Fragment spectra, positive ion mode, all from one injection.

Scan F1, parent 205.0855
- Large [>25%]: 81.070 [C6H9+], 93.070 [C7H9+], 95.085, 107.086 [C8H11+ (C4H2O3 lost)], 109.101, 121.101 [C9H13+ (C3O3 lost)], 135.117, 149.023 [C8H5O3+ (C4H8 lost)], 149.132, 173.060 [C11H9O2+ (CH4O lost)], 205.085 [C12H13O3+ precursor]
- Medium [5-25%]: 57.070 [C4H9+], 67.054 [C5H7+], 69.070 [C5H9+], 123.117, 145.065 [C10H9O+ (C2H4O2 lost)]
- Small [<5%]: 79.054 [C6H7+], 91.054, 117.069 [C9H9+ (C3H4O3 lost)], 151.919, 163.075 [C10H11O2+ (C2H2O lost)]
Ion formula C12H13O3+; adduct and structure open. Likely class: Benzene and substituted derivatives. Confidence 1.00. RT 9.6 min.

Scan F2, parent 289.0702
- Large [>25%]: 137.060 [C8H9O2+], 179.034 [C9H7O4+]
- Medium [5-25%]: 123.044 [C7H7O2+], 137.023 [C7H5O3+], 165.018 [C8H5O4+], 197.044 [C9H9O5+ (C6H4O lost)], 243.064 [C14H11O4+ (CH2O2 lost)], 261.075 [C14H13O5+ (CO lost)], 289.070 [C15H13O6+ precursor]
- Small [<5%]: 107.049 [C7H7O+], 133.101, 147.044 [C9H7O2+], 180.038, 253.086, 260.099
C15H13O6+; most likely C15H12O6 as [M+H]+. No structure assigned. Confidence 0.95. RT 9.7 min.

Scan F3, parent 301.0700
- Large [>25%]: 269.044 [C15H9O5+ (CH4O lost)], 301.070 [C16H13O6+ precursor]
- Medium [5-25%]: 107.049 [C7H7O+], 137.059 [C8H9O2+], 139.039 [C7H7O3+], 147.044 [C9H7O2+], 163.039 [C9H7O3+], 167.070, 197.059 [C13H9O2+], 213.054 [C13H9O3+ (C3H4O3 lost)], 225.054 [C14H9O3+ (C2H4O3 lost)], 241.049 [C14H9O4+ (C2H4O2 lost)], 245.080 [C14H13O4+ (C2O2 lost)], 269.079, 273.074 [C15H13O5+ (CO lost)], 283.059 [C16H11O5+ (H2O lost)]
- Small [<5%]: 153.054 [C8H9O3+], 231.065 [C13H11O4+ (C3H2O2 lost)], 241.085, 255.064 [C15H11O4+ (CH2O2 lost)], 270.047, 286.046
Ion formula C16H13O6+; adduct and structure open. Confidence 1.00. RT 9.7 min.

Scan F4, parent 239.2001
- Large [>25%]: 81.070 [C6H9+], 95.085 [C7H11+], 107.085 [C8H11+], 119.086 [C9H11+], 133.101, 135.117 [C10H15+], 203.179 [C15H23+ (2 H2O lost)]
- Medium [5-25%]: 59.049 [C3H7O+], 69.070 [C5H9+], 93.070 [C7H9+], 105.033, 105.070 [C8H9+], 109.101 [C8H13+], 121.101 [C9H13+], 123.117 [C9H15+], 137.132 [C10H17+], 139.112 [C9H15O+], 147.117, 161.133 [C12H17+ (C3H10O2 lost)], 163.075, 163.148 [C12H19+ (C3H8O2 lost)], 221.190 [C15H25O+ (H2O lost)]
Ion formula C15H27O2+; adduct and structure open. Confidence 1.00. RT 9.7 min.

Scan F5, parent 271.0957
- Large [>25%]: 147.044 [C9H7O2+], 225.091 [C15H13O2+ (CH2O2 lost)], 243.065 [C14H11O4+ (C2H4 lost)], 253.085 [C16H13O3+ (H2O lost)], 256.072 [C15H12O4+•], 271.095 [C16H15O4+ precursor]
- Medium [5-25%]: 119.049 [C8H7O+], 137.060 [C8H9O2+], 197.096 [C14H13O+ (C2H2O3 lost)], 211.075 [C14H11O2+ (C2H4O2 lost)], 215.070 [C13H11O3+ (C3H4O lost)], 221.059 [C15H9O2+ (CH6O2 lost)], 222.067, 238.062, 239.070 [C15H11O3+ (CH4O lost)], 240.077, 243.101 [C15H15O3+ (CO lost)], 244.068, 254.089
- Small [<5%]: 161.059 [C10H9O2+], 210.067, 225.054 [C14H9O3+ (C2H6O lost)]
Ion formula C16H15O4+; adduct and structure open. Confidence 0.99. RT 9.7 min.

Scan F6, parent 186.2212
- Large [>25%]: 57.070 [C4H9+], 186.221 [C12H28N+ precursor]
- Medium [5-25%]: 71.085 [C5H11+], 85.101 [C6H13+]
- Small [<5%]: 67.054, 69.044, 75.026, 81.070, 109.101
Ion formula C12H28N+; adduct and structure open. Confidence 1.00. RT 9.7 min.

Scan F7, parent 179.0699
- Large [>25%]: 147.044 [C9H7O2+ coumaroyl acylium], 161.059 [C10H9O2+ (H2O lost)], 179.070 [C10H11O3+ precursor]
- Medium [5-25%]: 55.018 [C3H3O+], 105.070 [C8H9+ (C2H2O3 lost)], 119.049 [C8H7O+ (C2H4O2 lost)], 133.065 [C9H9O+ (CH2O2 lost)], 148.047
- Small [<5%]: 91.054 [C7H7+ benzyl/tropylium], 123.044 [C7H7O2+ from *c1ccc(O)c(OC)c1], 162.064
[M+H]+ of Coniferyl aldehyde (C10H10O3); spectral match. COc1cc(C=CC=O)ccc1O. RT 9.8 min.

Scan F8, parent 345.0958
- Large [>25%]: 330.072 [C17H14O7+•], 345.096 [C18H17O7+ precursor]
- Medium [5-25%]: 284.067 [C16H12O5+•], 285.075 [C16H13O5+ (C2H4O2 lost)], 312.062 [C17H12O6+•], 313.069 [C17H13O6+ (CH4O lost)]
- Small [<5%]: 167.033, 256.073, 270.052, 282.052, 298.047, 314.073, 331.077, 342.006
C18H16O7, seen as [M+H]+. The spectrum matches Eupatorin, COc1ccc(-c2cc(=O)c3c(O)c(OC)c(OC)cc3o2)cc1O (MSI level 2). No standard was run, so an isomer is possible. RT 9.8 min.

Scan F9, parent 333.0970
- Large [>25%]: 123.044 [C7H7O2+], 137.060 [C8H9O2+], 151.039 [C8H7O3+], 153.054 [C8H9O3+], 181.049 [C9H9O4+], 183.065 [C9H11O4+], 287.090 [C16H15O5+ (CH2O2 lost)]
- Medium [5-25%]: 133.028 [C8H5O2+], 139.039 [C7H7O3+], 151.075 [C9H11O2+], 154.060, 167.034 [C8H7O4+], 167.070 [C9H11O3+], 179.034 [C9H7O4+], 179.070 [C10H11O3+], 182.053, 193.049 [C10H9O4+], 227.070 [C14H11O3+], 272.063, 273.073, 300.058, 315.086 [C17H15O6+ (H2O lost)]
C17H17O7+; most likely C17H16O7 as [M+H]+. No structure assigned. Confidence 0.87. RT 9.8 min.
Structure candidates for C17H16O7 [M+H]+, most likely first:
- 2-(4-hydroxy-3,5-dimethoxyphenyl)-8aH-chromene-3,5,7-triol, COc1cc(C2=C(O)C=C3C(O)=CC(O)=CC3O2)cc(OC)c1O 0.30
- not listed 0.70

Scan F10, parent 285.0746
- Large [>25%]: 285.075 [C16H13O5+ precursor]
- Medium [5-25%]: 147.044 [C9H7O2+], 229.085 [C14H13O3+ (C2O2 lost)], 238.062 [C15H10O3+•], 239.066, 253.085, 257.081 [C15H13O4+ (CO lost)], 270.053 [C15H10O5+•]
- Small [<5%]: 134.036 [C8H6O2+•], 161.059 [C10H9O2+], 175.075, 197.059 [C13H9O2+ (C3H4O3 lost)], 210.066 [C14H10O2+•], 211.073, 225.053, 225.091, 253.048 [C15H9O4+ (CH4O lost)], 254.089, 255.065 [C15H11O4+ (CH2O lost)], 266.057 [C16H10O4+•], 267.063, 283.060
Ion formula C16H13O5+; adduct and structure open. May be an in-source fragment. Confidence 0.95. RT 9.8 min.

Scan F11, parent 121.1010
- Large [>25%]: 91.054 [C7H7+ (C2H6 lost)], 93.070 [C7H9+ (C2H4 lost)], 121.101 [C9H13+ precursor]
- Medium [5-25%]: 64.979, 78.046, 79.054 [C6H7+ (C3H6 lost)], 86.909, 95.049, 101.055, 105.070 [C8H9+ (CH4 lost)]
Ion formula C9H13+; adduct and structure open. Confidence 1.00. RT 9.8 min.

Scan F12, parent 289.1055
- Large [>25%]: 123.044 [C7H7O2+], 167.070 [C9H11O3+]
- Medium [5-25%]: 149.059 [C9H9O2+], 271.096 [C16H15O4+ (H2O lost)]
- Small [<5%]: 124.047, 147.044, 151.039 [C8H7O3+], 152.042
C16H17O5+; most likely C16H16O5 as [M+H]+. No structure assigned. Confidence 0.96. RT 9.8 min.

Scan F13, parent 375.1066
- Large [>25%]: 342.072 [C18H14O7+•], 375.106 [C19H19O8+ precursor]
- Medium [5-25%]: 137.060 [C8H9O2+], 151.075 [C9H11O2+], 177.054 [C10H9O3+], 324.063 [C18H12O6+•], 327.049 [C17H11O7+ (C2H8O lost)], 329.065 [C17H13O7+ (C2H6O lost)], 345.059 [C17H13O8+ (C2H6 lost)], 360.083 [C18H16O8+•]
- Small [<5%]: 161.060 [C10H9O2+], 167.070 [C9H11O3+], 183.028 [C8H7O5+], 296.068 [C17H12O5+•], 299.056 [C16H11O6+ (C3H8O2 lost)], 309.040 [C17H9O6+ (C2H10O2 lost)], 311.054 [C17H11O6+ (C2H8O2 lost)], 314.078, 315.084 [C17H15O6+ (C2H4O2 lost)], 325.069, 343.079, 361.086
C19H19O8+; most likely C19H18O8 as [M+H]+. No structure assigned. Confidence 0.99. RT 9.9 min.

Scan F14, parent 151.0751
- Large [>25%]: 121.065 [C8H9O+ (CH2O lost)], 151.075 [C9H11O2+ precursor]
- Medium [5-25%]: 73.065, 89.060, 91.054 [C7H7+ (C2H4O2 lost)], 135.101, 139.075
- Small [<5%]: 95.085 [C7H11+ (C2O2 lost)], 115.964, 117.091, 122.068
Ion formula C9H11O2+; adduct and structure open. Confidence 1.00. RT 9.9 min.

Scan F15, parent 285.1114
- Large [>25%]: 225.091 [C15H13O2+ (C2H4O2 lost)], 253.085 [C16H13O3+ (CH4O lost)], 257.080 [C15H13O4+ (C2H4 lost)], 270.088 [C16H14O4+•], 285.112 [C17H17O4+ precursor]
- Medium [5-25%]: 238.062 [C15H10O3+•], 254.091, 257.117 [C16H17O3+ (CO lost)], 258.083, 270.054
- Small [<5%]: 147.044, 210.067, 221.061, 226.094, 239.068, 267.101, 271.091
C17H17O4+; most likely C17H16O4 as [M+H]+. No structure assigned. Confidence 0.72. RT 9.9 min.

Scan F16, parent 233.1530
- Large [>25%]: 81.070 [C6H9+], 83.049 [C5H7O+], 93.070 [C7H9+], 109.065 [C7H9O+], 123.044 [C7H7O2+], 131.085 [C10H11+], 135.080 [C9H11O+ (C6H10O lost)], 145.101 [C11H13+ (C4H8O2 lost)], 173.081, 177.091 [C11H13O2+ (C4H8 lost)], 187.148 [C14H19+ (CH2O2 lost)], 217.107, 233.153 [C15H21O2+ precursor]
- Medium [5-25%]: 79.054 [C6H7+], 91.054 [C7H7+], 95.085 [C7H11+], 105.070 [C8H9+], 107.085 [C8H11+], 109.101 [C8H13+], 155.070, 159.117 [C12H15+ (C3H6O2 lost)], 215.143 [C15H19O+ (H2O lost)]
Ion formula C15H21O2+; adduct and structure open. Confidence 1.00. RT 9.9 min.
Structure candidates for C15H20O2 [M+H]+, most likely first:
- C=C1C(=O)OC2CC3(C)CCCC(=C)C3CC12 0.36
- not listed 0.64

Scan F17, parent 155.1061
- Large [>25%]: 67.054 [C5H7+ (C4H8O2 lost)], 72.937, 81.070 [C6H9+ (C3H6O2 lost)], 95.085 [C7H11+ (C2H4O2 lost)], 109.101 [C8H13+ (CH2O2 lost)], 113.964, 114.091
- Medium [5-25%]: 55.054 [C4H7+], 57.070 [C4H9+ (C5H6O2 lost)], 71.049 [C4H7O+ (C5H8O lost)], 85.065 [C5H9O+ (C4H6O lost)], 93.070 [C7H9+ (C2H6O2 lost)], 95.049 [C6H7O+ (C3H8O lost)], 97.065 [C6H9O+ (C3H6O lost)], 107.085 [C8H11+ (CH4O2 lost)], 119.086 [C9H11+ (2 H2O lost)], 127.111 [C8H15O+ (CO lost)], 137.096 [C9H13O+ (H2O lost)], 155.107 [C9H15O2+ precursor]
- Small [<5%]: 96.090, 99.044 [C5H7O2+ (C4H8 lost)], 110.105
C9H15O2+; most likely C9H14O2 as [M+H]+. No structure assigned. Confidence 0.90. RT 9.9 min.
Structure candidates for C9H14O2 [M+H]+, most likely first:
- 5-pent-1-enyloxolan-2-one, CCCC=CC1CCC(=O)O1 0.14
- not listed 0.86

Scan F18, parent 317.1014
- Large [>25%]: 107.049 [C7H7O+], 167.070 [C9H11O3+]
- Medium [5-25%]: 79.054 [C6H7+], 163.039 [C9H7O3+], 168.073
- Small [<5%]: 124.052, 153.054 [C8H9O3+], 191.070, 289.071, 301.066
Ion formula C17H17O6+; adduct and structure open. Confidence 0.99. RT 9.9 min.

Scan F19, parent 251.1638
- Large [>25%]: 81.070 [C6H9+], 83.049 [C5H7O+], 93.070 [C7H9+], 131.086 [C10H11+], 145.101 [C11H13+]
- Medium [5-25%]: 59.049 [C3H7O+], 79.054 [C6H7+], 91.054 [C7H7+], 95.085 [C7H11+], 105.070 [C8H9+], 107.085 [C8H11+], 109.064 [C7H9O+], 119.085 [C9H11+], 120.057 [C8H8O+•], 121.101 [C9H13+], 135.081 [C9H11O+], 149.023, 149.096 [C10H13O+], 177.092 [C11H13O2+ (C4H10O lost)], 187.148 [C14H19+ (CH2O2 + H2O lost)], 205.086, 233.154 [C15H21O2+ (H2O lost)]
Ion formula C15H23O3+; adduct and structure open. Confidence 1.00. RT 9.9 min.

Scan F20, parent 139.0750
- Large [>25%]: 139.075 [C8H11O2+ precursor]
- Medium [5-25%]: 93.033 [C6H5O+ (C2H6O lost)], 98.961, 111.044 [C6H7O2+ (C2H4 lost)], 124.052 [C7H8O2+•]
- Small [<5%]: 56.965, 65.039 [C5H5+ (C3H6O2 lost)], 69.033 [C4H5O+ (C4H6O lost)], 69.070 [C5H9+ (C3H2O2 lost)], 79.054 [C6H7+ (C2H4O2 lost)], 81.070 [C6H9+ (C2H2O2 lost)], 83.049 [C5H7O+ (C3H4O lost)], 93.070 [C7H9+ (CH2O2 lost)], 95.049 [C6H7O+ (C2H4O lost)], 95.085 [C7H11+ (CO2 lost)], 96.088, 102.131, 108.057, 109.065 [C7H9O+ (CH2O lost)], 112.039, 116.972, 121.101
C8H11O2+; most likely C8H10O2 as [M+H]+. No structure assigned. Confidence 0.95. RT 9.9 min.

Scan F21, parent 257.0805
- Large [>25%]: 137.023 [C7H5O3+], 147.044 [C9H7O2+], 257.080 [C15H13O4+ precursor]
- Medium [5-25%]: 211.075 [C14H11O2+ (CH2O2 lost)], 239.070 [C15H11O3+ (H2O lost)], 242.057
- Small [<5%]: 81.070, 119.049 [C8H7O+], 163.039 [C9H7O3+ (C6H6O lost)]
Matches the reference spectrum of isoliquiritigenin. Formula C15H12O4, ion [M+H]+, structure O=C(C=Cc1ccc(O)cc1)c1ccc(O)cc1O. Could also be Liquiritigenin (O=C1CC(c2ccc(O)cc2)Oc2cc(O)ccc21). May be an in-source fragment of F15. RT 9.9 min.

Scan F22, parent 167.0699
- Large [>25%]: 137.060 [C8H9O2+ (CH2O lost)], 167.070 [C9H11O3+ precursor]
- Medium [5-25%]: 139.075 [C8H11O2+ (CO lost)]
- Small [<5%]: 109.065, 124.052, 138.063, 165.055
Ion formula C9H11O3+; adduct and structure open. Confidence 1.00. RT 10.0 min.

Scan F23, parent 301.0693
- Large [>25%]: 245.080 [C14H13O4+ (C2O2 lost)], 301.069 [C16H13O6+ precursor]
- Medium [5-25%]: 149.023 [C8H5O3+], 191.034, 213.055 [C13H9O3+ (C3H4O3 lost)], 241.049 [C14H9O4+ (C2H4O2 lost)], 246.084, 273.075 [C15H13O5+ (CO lost)]
- Small [<5%]: 137.023 [C7H5O3+], 163.039 [C9H7O3+], 255.065 [C15H11O4+ (CH2O2 lost)], 272.066, 285.071
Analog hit: Taxifolin | O=C1c2c(O)cc(O)cc2OC(c2ccc(O)c(O)c2)C1O | [M+H-H2O]+ | delta +14.0157 | +CH2. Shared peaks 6, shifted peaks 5. That gives C16H13O6+. The link is tentative. RT 10.0 min.

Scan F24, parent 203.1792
- Large [>25%]: 95.085 [C7H11+], 105.070 [C8H9+ (C7H14 lost)], 133.101 [C10H13+ (C5H10 lost)], 147.117 [C11H15+ (C4H8 lost)], 203.179 [C15H23+ precursor]
- Medium [5-25%]: 81.070 [C6H9+], 93.070 [C7H9+], 107.085 [C8H11+ (C7H12 lost)], 109.101 [C8H13+ (C7H10 lost)], 119.085 [C9H11+ (C6H12 lost)], 121.101 [C9H13+ (C6H10 lost)], 123.117 [C9H15+ (C6H8 lost)], 157.050, 161.132 [C12H17+ (C3H6 lost)], 175.148 [C13H19+ (C2H4 lost)]
- Small [<5%]: 67.054 [C5H7+], 69.070 [C5H9+], 91.054 [C7H7+], 97.101 [C7H13+], 115.039, 135.116 [C10H15+ (C5H8 lost)], 139.112
Ion formula C15H23+; adduct and structure open. Confidence 1.00. RT 10.0 min.

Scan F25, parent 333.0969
- Large [>25%]: 149.059 [C9H9O2+], 151.039 [C8H7O3+], 153.055 [C8H9O3+], 167.070 [C9H11O3+], 181.049 [C9H9O4+], 195.065 [C10H11O4+], 255.066 [C15H11O4+ (C2H6O3 lost)], 315.085 [C17H15O6+ (H2O lost)]
- Medium [5-25%]: 107.049 [C7H7O+], 123.044 [C7H7O2+], 137.059 [C8H9O2+], 151.075 [C9H11O2+], 165.055 [C9H9O3+], 227.070 [C14H11O3+], 271.060 [C15H11O5+ (C2H6O2 lost)], 272.064, 283.059 [C16H11O5+ (CH6O2 lost)], 287.091 [C16H15O5+ (CH2O2 lost)], 291.156, 300.058, 316.088, 317.061
C17H17O7+; most likely C17H16O7 as [M+H]+. No structure assigned. Confidence 0.96. RT 10.0 min.

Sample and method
Organisms in the study include: Aspergillaceae sp., Meruliaceae sp.
Instrument: Q Exactive Plus
Extract: 50/50 methanol/water
Material: unwetted wood shavings
Data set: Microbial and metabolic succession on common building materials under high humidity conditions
Keywords: metabolomics, built environment, wood
Repository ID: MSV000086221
